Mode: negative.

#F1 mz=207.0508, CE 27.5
Very strong (> 70 %) | 117.0194 [C4H5O4- loss of C3H6O3]
Strong (30–70 %) | 59.0138 [C2H3O2- loss of C5H8O5] 72.9930 [C2HO3- loss of C5H10O4]
Medium (10–30 %) | 71.0138 [C3H3O2- loss of C4H8O5] 89.0244 [C3H5O3- loss of C4H6O4]
Weak (≤ 10 %) | 58.0059 73.0294 [C3H5O2- loss of C4H6O5] 83.0138 [C4H3O2- loss of C3H8O5] 85.0294 [C4H5O2- loss of C3H6O5] 87.0089 [C3H3O3- loss of C4H8O4] 95.0137 [C5H3O2- loss of C2H8O5] 99.0088 [C4H3O3- loss of C3H8O4] 113.0245 [C5H5O3- loss of C2H6O4] 131.0462 133.0141 [C4H5O5- loss of C3H6O2] 189.0403 207.0511 [C7H11O7- (precursor)]
ID: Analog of sorbosonic acid (O=C(O)C(=O)C(O)C(O)C(O)CO); mass difference +14.0157, +CH2. (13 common, 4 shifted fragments) That gives C7H12O7 ([M-H]-). Treat the relationship as a lead only.

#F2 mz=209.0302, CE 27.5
Very strong (> 70 %) | 85.0295 [C4H5O2- loss of C2H4O6]
Medium (10–30 %) | 57.0345 [C3H5O- loss of C3H4O7] 59.0138 [C2H3O2- acetate or sugar cross-ring ion] 71.0138 [C3H3O2- loss of C3H6O6] 75.0087 [C2H3O3- loss of C4H6O5] 87.0088 [C3H3O3- loss of C3H6O5] 89.0244 [C3H5O3- loss of C3H4O5] 129.0195 [C5H5O4- loss of CH4O4] 191.0199 [C6H7O7- loss of H2O] 209.0305 [C6H9O8- (precursor)]
Weak (≤ 10 %) | 72.9930 [C2HO3- loss of C4H8O5] 83.0139 [C4H3O2- loss of C2H6O6] 84.0217 104.0506 133.0142 [C4H5O5- from *C(O)C(O)C(O)C(=O)O] 148.0402 166.0508
ID: Level 2: Mucic acid | C6H10O8 | [M-H]- | C(O)(C(O)C(=O)O)C(O)C(O)C(=O)O.

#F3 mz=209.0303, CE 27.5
Very strong (> 70 %) | 85.0295 [C4H5O2- loss of C2H4O6]
Medium (10–30 %) | 57.0345 [C3H5O- loss of C3H4O7] 59.0138 [C2H3O2- acetate or sugar cross-ring ion] 71.0138 [C3H3O2- loss of C3H6O6] 191.0197 [C6H7O7- loss of H2O] 209.0301 [C6H9O8- (precursor)]
Weak (≤ 10 %) | 72.9930 [C2HO3- loss of C4H8O5] 75.0088 [C2H3O3- loss of C4H6O5] 89.0244 [C3H5O3- loss of C3H4O5] 129.0194 [C5H5O4- loss of CH4O4] 133.0142 [C4H5O5- from *C(O)C(O)C(O)C(=O)O]
ID: C6H10O8, seen as [M-H]-. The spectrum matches Mucic acid, O=C(O)C(O)C(O)C(O)C(O)C(=O)O (MSI level 2).

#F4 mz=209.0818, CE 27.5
Very strong (> 70 %) | 91.0553 [C7H7- loss of C4H6O4] 209.0818 [C11H13O4- (precursor)]
Medium (10–30 %) | 121.0296 [C7H5O2- loss of C4H8O2] 135.0453 [C8H7O2- loss of C3H6O2] 147.0452 [C9H7O2- loss of C2H6O2] 163.0401 [C9H7O3- loss of C2H6O] 165.0558 [C9H9O3- loss of C2H4O]
Weak (≤ 10 %) | 117.0345 [C8H5O- loss of C3H8O3] 163.0765 [C10H11O2- loss of CH2O2] 191.0709 [C11H11O3- loss of H2O]
ID: Ion formula C11H13O4-; adduct and structure open. Estimated probability 0.99.

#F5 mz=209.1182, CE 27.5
Very strong (> 70 %) | 209.1182 [C12H17O3- (precursor)]
Strong (30–70 %) | 121.0296 [C7H5O2- loss of C5H12O]
Medium (10–30 %) | 61.9883 83.0138 [C4H3O2- loss of C8H14O] 125.0973 [C8H13O- loss of C4H4O2] 163.1129 [C11H15O- loss of CH2O2]
Weak (≤ 10 %) | 55.0187 [C3H3O- loss of C9H14O2] 57.0343 [C3H5O- loss of C9H12O2] 80.0268 81.0345 [C5H5O- loss of C7H12O2] 83.0502 [C5H7O- loss of C7H10O2] 95.0504 [C6H7O- loss of C6H10O2] 97.0658 [C6H9O- loss of C6H8O2] 123.0818 [C8H11O- loss of C4H6O2] 124.0401 135.0818 [C9H11O- loss of C3H6O2] 165.1284 [C11H17O- loss of CO2] 181.1240 [C11H17O2- loss of CO] 191.1080 [C12H15O2- loss of H2O]
ID: Ion formula C12H17O3-; adduct and structure open. Estimated probability 1.00.

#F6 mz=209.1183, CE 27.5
Very strong (> 70 %) | 209.1183 [C12H17O3- (precursor)]
Medium (10–30 %) | 121.0296 [C7H5O2- loss of C5H12O]
Weak (≤ 10 %) | 61.9883 61.9910 80.0268 [C5H4O-•] 81.0347 [C5H5O- loss of C7H12O2] 83.0503 [C5H7O- loss of C7H10O2] 85.0293 [C4H5O2- loss of C8H12O] 95.0506 [C6H7O- loss of C6H10O2] 125.0609 [C7H9O2- loss of C5H8O] 135.0819 [C9H11O- loss of C3H6O2] 163.1130 [C11H15O- loss of CH2O2] 165.1282 [C11H17O- loss of CO2] 179.0350 181.1226 191.1077 [C12H15O2- loss of H2O] 194.0583
ID: Ion formula C12H17O3-; adduct and structure open. Estimated probability 1.00.

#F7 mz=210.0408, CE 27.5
Very strong (> 70 %) | 166.0509 [C8H8NO3- loss of CO2]
Strong (30–70 %) | 104.0506 [C7H6N- loss of C2H2O5] 148.0405 [C8H6NO2- loss of CH2O3]
Medium (10–30 %) | 210.0407 [C9H8NO5- (precursor)]
Weak (≤ 10 %) | 120.0455 [C7H6NO- loss of C2H2O4]
ID: Likely formula C9H9NO5 ([M-H]-, ion C9H8NO5-). Estimated probability 0.96.
Ranked candidates for C9H9NO5 [M-H]-: Betalamic acid, O=CC=C1C=C(C(=O)O)NC(C(=O)O)C1 (0.07) | O=C(O)C(=O)C=CC1=CNC(C(=O)O)C1 (0.06) | O=CC(C(=O)O)=C1C=CNC(C(=O)O)C1 (0.05) | something else (0.82)

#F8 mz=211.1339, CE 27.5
Very strong (> 70 %) | 211.1338 [C12H19O3- (precursor)]
Medium (10–30 %) | 183.1389 [C11H19O2- loss of CO]
Weak (≤ 10 %) | 61.9883 69.0345 [C4H5O- loss of C8H14O2] 83.0504 [C5H7O- loss of C7H12O2] 155.1075 [C9H15O2- loss of C3H4O] 167.1078 [C10H15O2- loss of C2H4O] 167.1443 [C11H19O- loss of CO2] 193.1236 [C12H17O2- loss of H2O]
ID: Ion formula C12H19O3-; adduct and structure open. Estimated probability 1.00.

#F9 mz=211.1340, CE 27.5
Very strong (> 70 %) | 211.1338 [C12H19O3- (precursor)]
Medium (10–30 %) | 183.1389 [C11H19O2- loss of CO]
Weak (≤ 10 %) | 61.9882 69.0346 [C4H5O- loss of C8H14O2] 165.1283 [C11H17O- loss of CH2O2] 167.1070 167.1437 [C11H19O- loss of CO2] 193.1229 [C12H17O2- loss of H2O]
ID: Ion formula C12H19O3-; adduct and structure open. Class: Fatty Acyls. Estimated probability 1.00.

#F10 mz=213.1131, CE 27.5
Very strong (> 70 %) | 169.1234 [C10H17O2- loss of CO2]
Medium (10–30 %) | 151.1129 [C10H15O- loss of CH2O3] 213.1126 [C11H17O4- (precursor)]
ID: Likely formula C11H18O4 ([M-H]-, ion C11H17O4-). Estimated probability 0.99.

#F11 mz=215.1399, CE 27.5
Very strong (> 70 %) | 215.1399 [C10H19N2O3- (precursor)]
Strong (30–70 %) | 197.1294 [C10H17N2O2- loss of H2O]
Medium (10–30 %) | 74.0247 [C2H4NO2- loss of C8H15NO] 84.0455 [C4H6NO- loss of C6H13NO2] 128.0354 [C5H6NO3- loss of C5H13N] 171.1502 [C9H19N2O- loss of CO2]
Weak (≤ 10 %) | 72.0090 [C2H2NO2- loss of C8H17NO] 82.0300 [C4H4NO- loss of C6H15NO2] 86.0249 [C3H4NO2- loss of C7H15NO] 128.1080 [C7H14NO- loss of C3H5NO2] 141.1034 [C7H13N2O- loss of C3H6O2] 167.1192 [C9H15N2O- loss of CH4O2] 169.1344 [C9H17N2O- loss of CH2O2] 198.1317
ID: Ion formula C10H19N2O3-; adduct and structure open. Estimated probability 1.00.

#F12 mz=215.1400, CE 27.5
Very strong (> 70 %) | 215.1399 [C10H19N2O3- (precursor)]
Strong (30–70 %) | 197.1295 [C10H17N2O2- loss of H2O]
Medium (10–30 %) | 74.0248 [C2H4NO2- loss of C8H15NO] 82.0299 [C4H4NO- loss of C6H15NO2] 84.0455 [C4H6NO- loss of C6H13NO2] 128.0354 [C5H6NO3- loss of C5H13N] 171.1502 [C9H19N2O- loss of CO2]
Weak (≤ 10 %) | 72.0092 [C2H2NO2- loss of C8H17NO] 86.0248 [C3H4NO2- loss of C7H15NO] 128.1079 [C7H14NO- loss of C3H5NO2] 141.1034 [C7H13N2O- loss of C3H6O2] 167.1189 [C9H15N2O- loss of CH4O2] 169.1345 [C9H17N2O- loss of CH2O2]
ID: Ion formula C10H19N2O3-; adduct and structure open. Estimated probability 1.00.

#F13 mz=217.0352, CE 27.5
Very strong (> 70 %) | 127.0401 [C6H7O3- loss of C2H2O4] 155.0350 [C7H7O4- loss of CH2O3]
Strong (30–70 %) | 83.0502 [C5H7O- loss of C3H2O6] 111.0452 [C6H7O2- loss of C2H2O5] 199.0248 [C8H7O6- loss of H2O]
Medium (10–30 %) | 72.9931 [C2HO3- loss of C6H8O4] 81.0346 [C5H5O- loss of C3H4O6] 115.0400 [C5H7O3- loss of C3H2O4] 129.0558 [C6H9O3- loss of C2O4] 217.0354 [C8H9O7- (precursor)]
Weak (≤ 10 %) | 93.0346 [C6H5O- loss of C2H4O6] 137.0243 [C7H5O3- loss of CH4O4]
ID: Likely formula C8H10O7 ([M-H]-, ion C8H9O7-). Estimated probability 0.99.
Ranked candidates for C8H10O7 [M-H]-: 1-hydroxypent-2-ene-1,2,5-tricarboxylic acid, O=C(O)CCC=C(C(=O)O)C(O)C(=O)O (0.10) | O=C(O)CCC(CC(=O)C(=O)O)C(=O)O (in silico) (0.06) | 3-(carboxymethyl)-2-oxohexanedioic acid, O=C(O)CCC(CC(=O)O)C(=O)C(=O)O (0.05) | O=C1CCC(CC(O)C(=O)O)(C(=O)O)O1 (in silico) (0.03) | something else (0.76)

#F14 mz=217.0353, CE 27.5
Very strong (> 70 %) | 127.0401 [C6H7O3- loss of C2H2O4] 155.0350 [C7H7O4- loss of CH2O3]
Strong (30–70 %) | 83.0502 [C5H7O- loss of C3H2O6] 111.0452 [C6H7O2- loss of C2H2O5] 199.0248 [C8H7O6- loss of H2O]
Medium (10–30 %) | 72.9931 [C2HO3- loss of C6H8O4] 81.0346 [C5H5O- loss of C3H4O6] 115.0401 [C5H7O3- loss of C3H2O4] 217.0353 [C8H9O7- (precursor)]
Weak (≤ 10 %) | 59.0137 [C2H3O2- loss of C6H6O5] 93.0345 [C6H5O- loss of C2H4O6] 109.0296 [C6H5O2- loss of C2H4O5] 129.0559 [C6H9O3- loss of C2O4] 137.0245 [C7H5O3- loss of CH4O4]
ID: Likely formula C8H10O7 ([M-H]-, ion C8H9O7-). Estimated probability 0.99.
Ranked candidates for C8H10O7 [M-H]-: 1-hydroxypent-2-ene-1,2,5-tricarboxylic acid, O=C(O)CCC=C(C(=O)O)C(O)C(=O)O (0.10) | O=C(O)CCC(CC(=O)C(=O)O)C(=O)O (in silico) (0.06) | 3-(carboxymethyl)-2-oxohexanedioic acid, O=C(O)CCC(CC(=O)O)C(=O)C(=O)O (0.05) | O=C1CCC(CC(O)C(=O)O)(C(=O)O)O1 (in silico) (0.03) | something else (0.76)

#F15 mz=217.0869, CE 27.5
Very strong (> 70 %) | 217.0868 [C13H13O3- (precursor)]
Strong (30–70 %) | 159.0451 [C10H7O2- loss of C3H6O] 188.0478 [C11H8O3-•] 189.0921 [C12H13O2- loss of CO]
Medium (10–30 %) | 59.0138 [C2H3O2- loss of C11H10O] 162.0322 [C9H6O3-•] 173.0607 [C11H9O2- loss of C2H4O] 187.0400 [C11H7O3- loss of C2H6]
Weak (≤ 10 %) | 69.8777 72.9930 [C2HO3- loss of C11H12] 83.0502 [C5H7O- loss of C8H6O2] 111.0451 [C6H7O2- loss of C7H6O] 127.0402 [C6H7O3- loss of C7H6] 147.0453 [C9H7O2- loss of C4H6O] 155.0350 160.0485 161.0245 [C9H5O3- loss of C4H8] 174.0317 174.0680 174.9922 199.0250 199.0761 [C13H11O2- loss of H2O]
ID: Likely formula C13H14O3 ([M-H]-, ion C13H13O3-). Estimated probability 0.99.
Ranked candidates for C13H14O3 [M-H]-: 1-butylidene-8-hydroxyisochromen-4-one, CCCC=C1OCC(=O)c2cccc(O)c21 (0.06) | CCC=CC=Cc1ccc(O)c(O)c1C=O (in silico) (0.05) | something else (0.89)

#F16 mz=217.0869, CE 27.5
Very strong (> 70 %) | 173.0607 [C11H9O2- loss of C2H4O] 217.0868 [C13H13O3- (precursor)]
Strong (30–70 %) | 159.0452 [C10H7O2- loss of C3H6O] 174.0685 [C11H10O2-•]
Medium (10–30 %) | 160.0530 [C10H8O2-•] 188.0479 [C11H8O3-•]
Weak (≤ 10 %) | 59.0138 [C2H3O2- loss of C11H10O] 83.0503 [C5H7O- loss of C8H6O2] 111.0451 [C6H7O2- loss of C7H6O] 127.0400 [C6H7O3- loss of C7H6] 145.0660 [C10H9O- loss of C3H4O2] 155.0350 158.0373 187.0402 [C11H7O3- loss of C2H6] 189.0922 [C12H13O2- loss of CO] 199.0766 [C13H11O2- loss of H2O]
ID: Likely formula C13H14O3 ([M-H]-, ion C13H13O3-). Estimated probability 0.99.

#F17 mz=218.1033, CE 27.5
Very strong (> 70 %) | 88.0404 [C3H6NO2- loss of C6H10O3]
Strong (30–70 %) | 146.0823 [C6H12NO3- from *NC(=O)C(O)C(C)(C)CO]
Medium (10–30 %) | 71.0138 [C3H3O2- loss of C6H13NO3] 71.0502 [C4H7O- from *C(C)(C)CO] 218.1033 [C9H16NO5- (precursor)]
Weak (≤ 10 %) | 99.0451 [C5H7O2- loss of C4H9NO3]
ID: [M-H]-, C9H17NO5, CC(C)(CO)C(O)C(=O)NCCC(=O)O, pantothenic acid [level 2].

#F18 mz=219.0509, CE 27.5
Very strong (> 70 %) | 201.0404 [C8H9O6- loss of H2O]
Strong (30–70 %) | 113.0609 [C6H9O2- loss of C2H2O5]
Medium (10–30 %) | 85.0295 [C4H5O2- loss of C4H6O5]
Weak (≤ 10 %) | 59.0137 [C2H3O2- loss of C6H8O5] 71.0138 [C3H3O2- loss of C5H8O5] 129.0561 [C6H9O3- loss of C2H2O4] 157.0506 [C7H9O4- loss of CH2O3] 173.0454 219.0506 [C8H11O7- (precursor)]
ID: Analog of Tricarballylic acid (O=C(O)CC(CC(=O)O)C(=O)O); mass difference +44.0262, +C2H4O. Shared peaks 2, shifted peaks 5. Likely C8H12O7, observed as [M-H]-. The scaffold is a hypothesis.

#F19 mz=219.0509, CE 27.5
Very strong (> 70 %) | 201.0404 [C8H9O6- loss of H2O]
Strong (30–70 %) | 113.0609 [C6H9O2- loss of C2H2O5]
Medium (10–30 %) | 85.0295 [C4H5O2- loss of C4H6O5]
Weak (≤ 10 %) | 59.0138 [C2H3O2- loss of C6H8O5] 71.0138 [C3H3O2- loss of C5H8O5] 129.0557 [C6H9O3- loss of C2H2O4] 157.0508 [C7H9O4- loss of CH2O3] 173.0455 202.0440 219.0509 [C8H11O7- (precursor)]
ID: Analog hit: Tricarballylic acid | O=C(O)CC(CC(=O)O)C(=O)O | [M-H]- | delta +44.0262 | +C2H4O. 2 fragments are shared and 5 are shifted. Likely C8H12O7, observed as [M-H]-. The link is tentative.

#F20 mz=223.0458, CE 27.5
Very strong (> 70 %) | 85.0295 [C4H5O2- loss of C3H6O6]
Strong (30–70 %) | 111.0088 [C5H3O3- loss of C2H8O5] 129.0194 [C5H5O4- loss of C2H6O4] 205.0352 [C7H9O7- loss of H2O] 223.0455 [C7H11O8- (precursor)]
Medium (10–30 %) | 57.0345 [C3H5O- loss of C4H6O7] 59.0138 [C2H3O2- loss of C5H8O6] 71.0138 [C3H3O2- loss of C4H8O6] 83.0138 [C4H3O2- loss of C3H8O6] 101.0244 [C4H5O3- loss of C3H6O5]
Weak (≤ 10 %) | 55.0188 [C3H3O- loss of C4H8O7] 72.9931 [C2HO3- loss of C5H10O5] 75.0087 [C2H3O3- loss of C5H8O5] 87.0087 [C3H3O3- loss of C4H8O5] 147.0298 [C5H7O5- loss of C2H4O3]
ID: Likely formula C7H12O8 ([M-H]-, ion C7H11O8-). Estimated probability 1.00.
Ranked candidates for C7H12O8 [M-H]-: 2,3,5-trihydroxy-4-methoxyhexanedioic acid, COC(C(O)C(=O)O)C(O)C(O)C(=O)O (0.40) | 2,3,5,6-tetrahydroxyheptanedioic acid, O=C(O)C(O)C(O)CC(O)C(O)C(=O)O (0.05) | 2,3,4,5-tetrahydroxy-3-methylhexanedioic acid, CC(O)(C(O)C(=O)O)C(O)C(O)C(=O)O (0.04) | 2,3,4,5-tetrahydroxy-2-methylhexanedioic acid, CC(O)(C(=O)O)C(O)C(O)C(O)C(=O)O (0.03) | something else (0.48)

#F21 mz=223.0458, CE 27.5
Very strong (> 70 %) | 85.0295 [C4H5O2- loss of C3H6O6]
Strong (30–70 %) | 111.0088 [C5H3O3- loss of C2H8O5] 205.0351 [C7H9O7- loss of H2O] 223.0457 [C7H11O8- (precursor)]
Medium (10–30 %) | 57.0345 [C3H5O- loss of C4H6O7] 71.0138 [C3H3O2- loss of C4H8O6] 83.0138 [C4H3O2- loss of C3H8O6] 101.0244 [C4H5O3- loss of C3H6O5] 129.0194 [C5H5O4- loss of C2H6O4]
Weak (≤ 10 %) | 55.0188 [C3H3O- loss of C4H8O7] 59.0138 [C2H3O2- loss of C5H8O6] 72.9931 [C2HO3- loss of C5H10O5] 75.0087 [C2H3O3- loss of C5H8O5] 84.0218 87.0088 [C3H3O3- loss of C4H8O5] 147.0299 [C5H7O5- loss of C2H4O3]
ID: Likely formula C7H12O8 ([M-H]-, ion C7H11O8-). Estimated probability 1.00.
Ranked candidates for C7H12O8 [M-H]-: 2,3,5-trihydroxy-4-methoxyhexanedioic acid, COC(C(O)C(=O)O)C(O)C(O)C(=O)O (0.40) | 2,3,5,6-tetrahydroxyheptanedioic acid, O=C(O)C(O)C(O)CC(O)C(O)C(=O)O (0.05) | 2,3,4,5-tetrahydroxy-3-methylhexanedioic acid, CC(O)(C(O)C(=O)O)C(O)C(O)C(=O)O (0.04) | 2,3,4,5-tetrahydroxy-2-methylhexanedioic acid, CC(O)(C(=O)O)C(O)C(O)C(O)C(=O)O (0.03) | something else (0.48)

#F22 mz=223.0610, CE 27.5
Very strong (> 70 %) | 149.0244 [C8H5O3- loss of C3H6O2]
Strong (30–70 %) | 121.0296 [C7H5O2- loss of C4H6O3] 164.0479 [C9H8O3-•]
Medium (10–30 %) | 193.0141 [C9H5O5- loss of C2H6] 208.0376 [C10H8O5-•] 223.0613 [C11H11O5- (precursor)]
Weak (≤ 10 %) | 93.0347 [C6H5O- loss of C5H6O4] 147.0451 152.0115 163.0400 [C9H7O3- coumarate] 179.0713 [C10H11O3- loss of CO2]
ID: [M-H]-, C11H12O5, COc1cc(C=CC(=O)O)cc(OC)c1O, Sinapic acid [level 2].

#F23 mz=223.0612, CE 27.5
Very strong (> 70 %) | 149.0244 [C8H5O3- loss of C3H6O2]
Strong (30–70 %) | 121.0295 [C7H5O2- loss of C4H6O3] 164.0479 [C9H8O3-•] 208.0376 [C10H8O5-•]
Medium (10–30 %) | 193.0141 [C9H5O5- loss of C2H6] 223.0615 [C11H11O5- (precursor)]
Weak (≤ 10 %) | 85.0295 93.0346 [C6H5O- loss of C5H6O4] 135.0453 [C8H7O2- loss of C3H4O3] 147.0453 [C9H7O2- loss of C2H4O3] 152.0114 163.0400 [C9H7O3- coumarate] 165.0193 [C8H5O4- loss of C3H6O] 179.0713 [C10H11O3- loss of CO2]
ID: [M-H]- of Sinapic acid (C11H12O5); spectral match. COc1cc(C=CC(=O)O)cc(OC)c1O.

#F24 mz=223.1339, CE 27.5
Very strong (> 70 %) | 223.1338 [C13H19O3- (precursor)]
Strong (30–70 %) | 195.1389 [C12H19O2- loss of CO]
Medium (10–30 %) | 167.1076 [C10H15O2- loss of C3H4O] 179.1440 [C12H19O- loss of CO2] 205.1232 [C13H17O2- loss of H2O]
Weak (≤ 10 %) | 57.0344 [C3H5O- loss of C10H14O2] 59.0138 [C2H3O2- loss of C11H16O] 61.9883 69.0345 [C4H5O- loss of C9H14O2] 71.0502 [C4H7O- loss of C9H12O2] 85.0657 [C5H9O- loss of C8H10O2] 109.0661 [C7H9O- loss of C6H10O2] 149.0970 [C10H13O- loss of C3H6O2] 161.1331 [C12H17- loss of CH2O3] 177.1289 [C12H17O- loss of CH2O2] 179.1081 [C11H15O2- loss of C2H4O] 196.1421
ID: Ion formula C13H19O3-; adduct and structure open. Estimated probability 1.00.

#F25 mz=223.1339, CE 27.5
Very strong (> 70 %) | 59.0138 [C2H3O2- loss of C11H16O]
Medium (10–30 %) | 223.1337 [C13H19O3- (precursor)]
Weak (≤ 10 %) | 61.9883 85.0294 [C4H5O2- loss of C9H14O]
ID: Ion formula C13H19O3-; adduct and structure open. Estimated probability 1.00.

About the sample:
Study organism: Saraca dives
Mass spectrometer: Q Exactive
Project: Reference metabolome of Saraca dives, several tissues, redundant spectra removed
